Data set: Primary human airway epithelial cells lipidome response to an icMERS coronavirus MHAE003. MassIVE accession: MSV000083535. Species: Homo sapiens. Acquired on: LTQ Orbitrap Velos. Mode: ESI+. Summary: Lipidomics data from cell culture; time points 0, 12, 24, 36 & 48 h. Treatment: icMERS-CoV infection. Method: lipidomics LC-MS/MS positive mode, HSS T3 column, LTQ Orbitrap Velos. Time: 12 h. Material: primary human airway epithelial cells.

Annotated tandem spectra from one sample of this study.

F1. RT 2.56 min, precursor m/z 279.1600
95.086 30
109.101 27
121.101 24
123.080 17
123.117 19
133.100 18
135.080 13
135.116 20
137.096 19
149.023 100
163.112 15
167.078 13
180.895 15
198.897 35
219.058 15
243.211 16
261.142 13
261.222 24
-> Ion C16H23O4+, likely [M+H]+ of C16H22O4; structure open. Class: Benzene and substituted derivatives.
Possible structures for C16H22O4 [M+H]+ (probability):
  Dibutyl phthalate, CCCCOC(=O)c1ccccc1C(=O)OCCCC (0.12)
  Diisobutyl phthalate, CC(C)COC(=O)c1ccccc1C(=O)OCC(C)C (0.09)
  Octyl hydrogen phthalate, CCCCCCCCOC(=O)c1ccccc1C(=O)O (0.05)
  not listed (0.74)
Assigned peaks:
  163.112 = C11H15O+ loss of C5H8O3
  149.023 = C8H5O3+ loss of C8H18O
  137.096 = C9H13O+ loss of C7H10O3
  135.116 = C10H15+ loss of C6H8O4
  135.080 = C9H11O+ loss of C7H12O3
  133.100 = C10H13+ loss of C6H10O4
  123.117 = C9H15+ loss of C7H8O4
  123.080 = C8H11O+ loss of C8H12O3
  121.101 = C9H13+ loss of C7H10O4
  109.101 = C8H13+ loss of C8H10O4
  95.086 = C7H11+ loss of C9H12O4

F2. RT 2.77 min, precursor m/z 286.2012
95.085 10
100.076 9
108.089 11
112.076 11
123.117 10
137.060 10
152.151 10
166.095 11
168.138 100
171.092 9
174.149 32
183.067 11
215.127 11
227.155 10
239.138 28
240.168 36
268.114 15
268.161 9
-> The ion is C15H28NO4+.
Assigned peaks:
  215.127 = C11H19O4+ loss of C4H9N
  174.149 = C9H20NO2+ loss of C6H8O2
  168.138 = C10H18NO+ loss of C5H10O3
  137.060 = C8H9O2+ loss of C7H19NO2
  123.117 = C9H15+ loss of C6H13NO4
  112.076 = C6H10NO+ loss of C9H18O3
  100.076 = C5H10NO+ loss of C10H18O3
  95.085 = C7H11+ loss of C8H17NO4

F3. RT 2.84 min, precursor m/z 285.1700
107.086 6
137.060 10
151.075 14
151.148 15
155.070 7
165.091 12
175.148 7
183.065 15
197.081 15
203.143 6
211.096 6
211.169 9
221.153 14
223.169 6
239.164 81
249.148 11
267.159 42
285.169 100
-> Ion C15H25O5+, likely [M+H]+ of C15H24O5; structure open.
Assigned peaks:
  285.169 = C15H25O5+ (precursor)
  267.159 = C15H23O4+ loss of H2O
  249.148 = C15H21O3+ loss of 2 H2O
  239.164 = C14H23O3+ loss of CH2O2
  223.169 = C14H23O2+ loss of CH2O3
  221.153 = C14H21O2+ loss of CH2O2 + H2O
  211.169 = C13H23O2+ loss of C2H2O3
  211.096 = C11H15O4+ loss of C4H10O
  203.143 = C14H19O+ loss of CH6O4
  197.081 = C10H13O4+ loss of C5H12O
  183.065 = C9H11O4+ loss of C6H14O
  175.148 = C13H19+ loss of C2H6O5
  165.091 = C10H13O2+ loss of C5H12O3
  155.070 = C8H11O3+ loss of C7H14O2
  151.148 = C11H19+ loss of C4H6O5
  151.075 = C9H11O2+ loss of C6H14O3
  137.060 = C8H9O2+ loss of C7H16O3
  107.086 = C8H11+ loss of C7H14O5
